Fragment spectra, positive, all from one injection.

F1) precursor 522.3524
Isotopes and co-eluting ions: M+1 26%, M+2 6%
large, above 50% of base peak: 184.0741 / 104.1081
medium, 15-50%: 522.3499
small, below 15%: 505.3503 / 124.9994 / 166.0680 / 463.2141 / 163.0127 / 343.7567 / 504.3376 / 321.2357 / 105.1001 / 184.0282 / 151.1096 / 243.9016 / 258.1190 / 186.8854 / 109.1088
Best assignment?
Level 3: LPC 18:1 | C26H52NO7P | [M+H]+. The chain is known only by its carbons and double bonds. It comes off at 2.1 min. CE 20.
Peak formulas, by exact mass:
- 522.3499 precursor
- 184.0741 C5H15NO4P+
- 124.9994 C2H6O4P+

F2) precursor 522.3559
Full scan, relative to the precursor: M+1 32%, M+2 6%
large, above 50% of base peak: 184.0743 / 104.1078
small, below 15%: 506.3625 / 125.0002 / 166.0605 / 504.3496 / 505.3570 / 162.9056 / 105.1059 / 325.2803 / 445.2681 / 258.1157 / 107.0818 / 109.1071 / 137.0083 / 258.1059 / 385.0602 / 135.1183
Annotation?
lysophosphatidylcholine; LPC 18:1; C26H52NO7P; [M+H]+. The chain is known only by its carbons and double bonds. It comes off at 2.1 min. CE 20.
Peak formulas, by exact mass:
- 184.0743 C5H15NO4P+
- 104.1078 C5H14NO+

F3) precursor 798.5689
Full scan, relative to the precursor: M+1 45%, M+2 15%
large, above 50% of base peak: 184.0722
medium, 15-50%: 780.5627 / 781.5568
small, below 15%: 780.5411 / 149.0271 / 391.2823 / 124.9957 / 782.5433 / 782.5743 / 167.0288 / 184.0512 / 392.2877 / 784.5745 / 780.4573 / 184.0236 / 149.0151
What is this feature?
Lipid PC 36:4;O (C44H80NO9P, [M+H]+); chains and positions are not fixed. It comes off at 3.1 min. CE 20.
Peak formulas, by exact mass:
- 781.5568 C44H80NO8P+•
- 391.2823 C24H39O4+
- 184.0722 C5H15NO4P+

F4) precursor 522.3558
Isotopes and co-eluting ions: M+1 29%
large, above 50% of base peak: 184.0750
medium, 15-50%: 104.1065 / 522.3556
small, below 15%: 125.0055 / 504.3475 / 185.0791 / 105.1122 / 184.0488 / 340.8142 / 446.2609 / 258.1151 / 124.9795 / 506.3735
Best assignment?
[M+H]+ of LPC 18:1, C26H52NO7P (rule-based lipid annotation). Double-bond position and branching are not determined. It comes off at 2.0 min. CE 20.
Peak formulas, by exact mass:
- 522.3556 precursor
- 184.0750 C12H10NO+
- 104.1065 C5H14NO+

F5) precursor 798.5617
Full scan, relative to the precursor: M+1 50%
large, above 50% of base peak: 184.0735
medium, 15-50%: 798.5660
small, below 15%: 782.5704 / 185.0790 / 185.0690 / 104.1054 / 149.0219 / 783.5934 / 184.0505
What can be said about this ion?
Ion C44H81NO9P+, likely [M+H]+ of C44H80NO9P; structure open. It comes off at 3.4 min. CE 20.
Peak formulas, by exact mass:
- 798.5660 precursor
- 184.0735 C5H15NO4P+

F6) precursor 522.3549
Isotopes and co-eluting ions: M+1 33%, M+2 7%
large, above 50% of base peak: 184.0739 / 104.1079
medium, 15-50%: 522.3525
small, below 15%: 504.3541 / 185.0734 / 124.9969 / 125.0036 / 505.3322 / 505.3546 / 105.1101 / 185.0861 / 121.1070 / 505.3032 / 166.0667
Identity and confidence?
Fragments are those of a lysophosphatidylcholine. Mass fits LPC 18:1, C26H52NO7P, as [M+H]+. Double-bond position and branching are not determined. It comes off at 2.0 min. CE 20.
Peak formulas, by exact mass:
- 522.3525 precursor
- 184.0739 C5H15NO4P+
- 104.1079 C5H14NO+

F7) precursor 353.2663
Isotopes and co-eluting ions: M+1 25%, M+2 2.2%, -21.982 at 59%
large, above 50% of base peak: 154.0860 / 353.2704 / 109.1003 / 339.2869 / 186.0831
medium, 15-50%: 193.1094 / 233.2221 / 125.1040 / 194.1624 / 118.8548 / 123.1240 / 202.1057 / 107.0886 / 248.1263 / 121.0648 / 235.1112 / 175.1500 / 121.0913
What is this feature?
Unassigned. It comes off at 2.6 min. CE 20.

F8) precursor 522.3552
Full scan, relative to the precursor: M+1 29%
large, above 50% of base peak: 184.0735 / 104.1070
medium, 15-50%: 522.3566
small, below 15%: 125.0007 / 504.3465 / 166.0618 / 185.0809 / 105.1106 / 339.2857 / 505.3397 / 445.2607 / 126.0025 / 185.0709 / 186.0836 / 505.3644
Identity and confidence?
Lipid: LPC 18:1 (C26H52NO7P, [M+H]+). It comes off at 2.0 min. CE 20.
Peak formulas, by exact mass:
- 522.3566 precursor
- 504.3465 C26H51NO6P+
- 184.0735 C5H15NO4P+
- 125.0007 C2H6O4P+
- 104.1070 C5H14NO+

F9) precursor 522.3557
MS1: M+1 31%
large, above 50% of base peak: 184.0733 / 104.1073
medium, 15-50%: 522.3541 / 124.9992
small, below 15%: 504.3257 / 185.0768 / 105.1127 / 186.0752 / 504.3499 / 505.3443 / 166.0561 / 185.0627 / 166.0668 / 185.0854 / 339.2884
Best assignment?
Level 3: LPC 18:1 | C26H52NO7P | [M+H]+. The chain is known only by its carbons and double bonds. It comes off at 2.0 min. CE 20.
Peak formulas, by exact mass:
- 522.3541 precursor
- 184.0733 C5H15NO4P+
- 124.9992 C2H6O4P+
- 104.1073 C5H14NO+

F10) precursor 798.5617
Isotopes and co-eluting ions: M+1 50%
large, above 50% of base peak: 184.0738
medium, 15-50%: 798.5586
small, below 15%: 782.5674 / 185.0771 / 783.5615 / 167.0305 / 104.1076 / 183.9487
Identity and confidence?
Ion C44H81NO9P+, likely [M+H]+ of C44H80NO9P; structure open. It comes off at 3.4 min. CE 20.
Peak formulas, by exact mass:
- 798.5586 precursor
- 184.0738 C5H15NO4P+

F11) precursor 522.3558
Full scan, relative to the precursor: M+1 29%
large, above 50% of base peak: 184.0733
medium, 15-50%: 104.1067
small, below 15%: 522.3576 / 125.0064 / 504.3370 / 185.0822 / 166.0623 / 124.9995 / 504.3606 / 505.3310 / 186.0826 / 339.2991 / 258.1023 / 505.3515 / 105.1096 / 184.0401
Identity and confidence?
Lipid: LPC 18:1 (C26H52NO7P, [M+H]+). It comes off at 2.0 min. CE 20.
Peak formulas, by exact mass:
- 522.3576 precursor
- 184.0733 C5H15NO4P+
- 104.1067 C5H14NO+

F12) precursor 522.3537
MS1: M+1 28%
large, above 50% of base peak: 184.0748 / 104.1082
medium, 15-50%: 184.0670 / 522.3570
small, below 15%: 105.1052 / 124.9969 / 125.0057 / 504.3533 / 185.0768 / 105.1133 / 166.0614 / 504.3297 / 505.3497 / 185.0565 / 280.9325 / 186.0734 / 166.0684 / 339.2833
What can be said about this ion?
Fragments are those of a lysophosphatidylcholine. Mass fits LPC 18:1, C26H52NO7P, as [M+H]+. It comes off at 2.0 min. CE 20.
Peak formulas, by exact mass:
- 522.3570 precursor
- 184.0748 C12H10NO+

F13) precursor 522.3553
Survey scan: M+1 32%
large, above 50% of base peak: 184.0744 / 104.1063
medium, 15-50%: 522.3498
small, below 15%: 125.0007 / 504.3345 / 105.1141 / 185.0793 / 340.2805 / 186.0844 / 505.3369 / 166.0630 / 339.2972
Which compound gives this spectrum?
Lipid: LPC 18:1 (C26H52NO7P, [M+H]+). The chain is known only by its carbons and double bonds. It comes off at 2.0 min. CE 20.
Peak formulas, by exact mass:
- 522.3498 precursor
- 184.0744 C5H15NO4P+
- 125.0007 C2H6O4P+
- 104.1063 C5H14NO+

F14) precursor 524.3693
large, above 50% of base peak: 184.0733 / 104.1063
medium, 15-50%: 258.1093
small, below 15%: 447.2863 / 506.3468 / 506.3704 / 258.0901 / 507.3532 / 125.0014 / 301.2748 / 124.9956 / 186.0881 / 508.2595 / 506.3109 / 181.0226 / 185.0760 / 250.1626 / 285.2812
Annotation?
Fragments are those of a lysophosphatidylcholine. Mass fits LPC 18:0, C26H54NO7P, as [M+H]+. Branching and the place of the chain on the backbone are not determined. It comes off at 2.4 min. CE 20.
Peak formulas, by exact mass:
- 447.2863 C23H44O6P+
- 258.1093 C8H21NO6P+
- 184.0733 C5H15NO4P+
- 104.1063 C5H14NO+

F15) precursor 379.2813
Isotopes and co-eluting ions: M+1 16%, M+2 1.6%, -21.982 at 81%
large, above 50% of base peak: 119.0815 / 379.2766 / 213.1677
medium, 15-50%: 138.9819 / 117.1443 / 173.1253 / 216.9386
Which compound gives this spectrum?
No confident match or formula. It comes off at 2.7 min. CE 20.

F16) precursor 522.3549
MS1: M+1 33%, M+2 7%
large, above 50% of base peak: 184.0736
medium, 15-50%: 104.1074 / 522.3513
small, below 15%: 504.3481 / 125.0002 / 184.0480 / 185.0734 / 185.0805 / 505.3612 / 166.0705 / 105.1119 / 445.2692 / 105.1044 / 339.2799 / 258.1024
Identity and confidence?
Level 3: LPC 18:1 | C26H52NO7P | [M+H]+. Double-bond position and branching are not determined. It comes off at 2.0 min. CE 20.
Peak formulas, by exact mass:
- 522.3513 precursor
- 504.3481 C26H51NO6P+
- 184.0736 C5H15NO4P+
- 125.0002 C2H6O4P+
- 104.1074 C5H14NO+

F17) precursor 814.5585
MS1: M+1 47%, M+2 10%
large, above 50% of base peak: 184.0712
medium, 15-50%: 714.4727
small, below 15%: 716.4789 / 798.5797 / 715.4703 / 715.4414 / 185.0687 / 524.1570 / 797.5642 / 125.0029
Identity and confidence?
Unknown. It comes off at 2.7 min. CE 20.

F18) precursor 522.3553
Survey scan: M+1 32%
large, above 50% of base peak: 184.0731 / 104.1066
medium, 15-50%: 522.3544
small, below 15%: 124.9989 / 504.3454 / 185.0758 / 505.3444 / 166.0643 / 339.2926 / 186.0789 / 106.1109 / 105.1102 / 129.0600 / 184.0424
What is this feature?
LPC 18:1, C26H52NO7P, [M+H]+; lysophosphatidylcholine by its class-specific fragments. It comes off at 2.0 min. CE 20.
Peak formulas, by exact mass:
- 522.3544 precursor
- 504.3454 C26H51NO6P+
- 184.0731 C5H15NO4P+
- 124.9989 C2H6O4P+
- 104.1066 C5H14NO+

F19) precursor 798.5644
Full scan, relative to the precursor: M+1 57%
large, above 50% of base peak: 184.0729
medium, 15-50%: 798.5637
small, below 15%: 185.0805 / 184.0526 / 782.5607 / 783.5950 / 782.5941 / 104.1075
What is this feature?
Ion C44H81NO9P+, likely [M+H]+ of C44H80NO9P; structure open. It comes off at 3.4 min. CE 20.
Peak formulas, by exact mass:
- 798.5637 precursor
- 185.0805 C9H13O4+
- 184.0729 C5H15NO4P+

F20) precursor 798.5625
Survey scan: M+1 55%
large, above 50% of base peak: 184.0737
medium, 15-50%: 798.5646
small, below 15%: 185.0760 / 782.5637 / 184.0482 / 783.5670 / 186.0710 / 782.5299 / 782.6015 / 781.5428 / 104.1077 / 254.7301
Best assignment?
Ion C44H81NO9P+, likely [M+H]+ of C44H80NO9P; structure open. It comes off at 3.4 min. CE 20.
Peak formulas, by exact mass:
- 798.5646 precursor
- 184.0737 C5H15NO4P+

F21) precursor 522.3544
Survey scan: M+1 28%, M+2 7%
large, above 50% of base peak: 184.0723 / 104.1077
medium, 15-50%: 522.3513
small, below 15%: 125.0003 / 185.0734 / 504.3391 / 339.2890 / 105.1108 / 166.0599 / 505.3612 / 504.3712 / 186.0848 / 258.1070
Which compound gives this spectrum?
Lipid: LPC 18:1 (C26H52NO7P, [M+H]+). It comes off at 2.0 min. CE 20.
Peak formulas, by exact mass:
- 522.3513 precursor
- 339.2890 C21H39O3+
- 184.0723 C5H15NO4P+
- 125.0003 C2H6O4P+
- 104.1077 C5H14NO+

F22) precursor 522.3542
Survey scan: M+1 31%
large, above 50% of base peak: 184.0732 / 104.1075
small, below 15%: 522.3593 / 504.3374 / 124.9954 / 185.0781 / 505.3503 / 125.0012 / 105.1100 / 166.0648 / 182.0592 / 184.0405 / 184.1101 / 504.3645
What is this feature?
Lipid: LPC 18:1 (C26H52NO7P, [M+H]+). Double-bond position and branching are not determined. It comes off at 2.0 min. CE 20.
Peak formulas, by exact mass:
- 522.3593 precursor
- 184.0732 C5H15NO4P+
- 104.1075 C5H14NO+

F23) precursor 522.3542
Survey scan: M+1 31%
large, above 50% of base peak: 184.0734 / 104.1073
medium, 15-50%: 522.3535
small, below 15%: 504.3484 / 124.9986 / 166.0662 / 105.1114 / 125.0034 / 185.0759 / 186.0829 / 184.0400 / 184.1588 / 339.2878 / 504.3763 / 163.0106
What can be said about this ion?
[M+H]+ of LPC 18:1, C26H52NO7P (rule-based lipid annotation). It comes off at 2.0 min. CE 20.
Peak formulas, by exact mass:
- 522.3535 precursor
- 184.0734 C5H15NO4P+
- 104.1073 C5H14NO+

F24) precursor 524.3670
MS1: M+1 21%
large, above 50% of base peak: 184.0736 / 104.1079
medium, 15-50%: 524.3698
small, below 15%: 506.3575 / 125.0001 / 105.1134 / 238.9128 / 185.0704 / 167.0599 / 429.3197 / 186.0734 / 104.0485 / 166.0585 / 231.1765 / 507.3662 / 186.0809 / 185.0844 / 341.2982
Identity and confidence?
Lipid LPC 18:0 (C26H54NO7P, [M+H]+), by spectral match. Branching and the place of the chain on the backbone are not determined. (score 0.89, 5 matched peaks). It comes off at 2.4 min. CE 20.
Peak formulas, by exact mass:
- 524.3698 precursor
- 506.3575 C26H53NO6P+
- 184.0736 C5H15NO4P+
- 125.0001 C2H6O4P+
- 104.1079 C5H14NO+

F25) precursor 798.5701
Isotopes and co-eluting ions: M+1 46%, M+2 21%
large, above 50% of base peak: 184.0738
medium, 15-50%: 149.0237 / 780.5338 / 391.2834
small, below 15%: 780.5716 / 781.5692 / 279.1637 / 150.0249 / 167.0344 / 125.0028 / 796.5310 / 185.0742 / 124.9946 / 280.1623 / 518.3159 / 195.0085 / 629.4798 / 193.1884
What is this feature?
Unknown. It comes off at 3.2 min. CE 20.

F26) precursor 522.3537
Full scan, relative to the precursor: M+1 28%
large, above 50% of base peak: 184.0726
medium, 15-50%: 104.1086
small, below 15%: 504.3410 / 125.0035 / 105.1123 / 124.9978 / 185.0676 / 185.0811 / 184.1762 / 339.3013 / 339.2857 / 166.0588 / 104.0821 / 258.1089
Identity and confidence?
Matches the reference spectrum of LPC 18:1: C26H52NO7P, ion [M+H]+. The chain is known only by its carbons and double bonds. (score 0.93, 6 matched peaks). It comes off at 2.0 min. CE 20.
Peak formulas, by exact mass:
- 258.1089 C8H21NO6P+
- 184.0726 C5H15NO4P+

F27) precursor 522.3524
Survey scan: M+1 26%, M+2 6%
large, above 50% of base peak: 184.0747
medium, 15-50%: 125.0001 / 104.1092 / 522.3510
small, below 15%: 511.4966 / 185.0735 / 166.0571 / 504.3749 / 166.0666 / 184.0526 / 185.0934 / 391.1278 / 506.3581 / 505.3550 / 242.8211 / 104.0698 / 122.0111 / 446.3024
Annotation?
Composition C26H53NO7P+; not identified further. It comes off at 2.1 min. CE 20.
Peak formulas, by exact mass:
- 522.3510 precursor
- 184.0747 C12H10NO+
- 125.0001 C2H6O4P+

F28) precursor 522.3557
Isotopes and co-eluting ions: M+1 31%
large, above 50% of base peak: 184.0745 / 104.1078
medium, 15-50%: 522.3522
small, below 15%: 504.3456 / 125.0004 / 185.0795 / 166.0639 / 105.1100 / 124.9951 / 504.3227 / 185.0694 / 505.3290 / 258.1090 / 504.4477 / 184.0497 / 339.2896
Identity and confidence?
Fragments are those of a lysophosphatidylcholine. Mass fits LPC 18:1, C26H52NO7P, as [M+H]+. It comes off at 2.0 min. CE 20.
Peak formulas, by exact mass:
- 522.3522 precursor
- 504.3456 C26H51NO6P+
- 125.0004 C2H6O4P+
- 104.1078 C5H14NO+

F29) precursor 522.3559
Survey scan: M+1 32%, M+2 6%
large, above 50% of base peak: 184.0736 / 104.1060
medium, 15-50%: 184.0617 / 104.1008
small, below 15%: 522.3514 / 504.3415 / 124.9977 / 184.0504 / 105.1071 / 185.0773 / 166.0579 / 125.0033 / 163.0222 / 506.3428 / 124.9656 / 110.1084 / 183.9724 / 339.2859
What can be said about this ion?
lysophosphatidylcholine; LPC 18:1; C26H52NO7P; [M+H]+. The chain is known only by its carbons and double bonds. It comes off at 2.1 min. CE 20.
Peak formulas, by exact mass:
- 522.3514 precursor
- 184.0736 C5H15NO4P+
- 104.1060 C5H14NO+

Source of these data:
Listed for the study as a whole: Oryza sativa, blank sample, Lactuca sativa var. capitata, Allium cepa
MS platform: Waters Xevo G2 Q-Tof
Sample: tissue: seed; organism: Zea mays subsp. Mays
Data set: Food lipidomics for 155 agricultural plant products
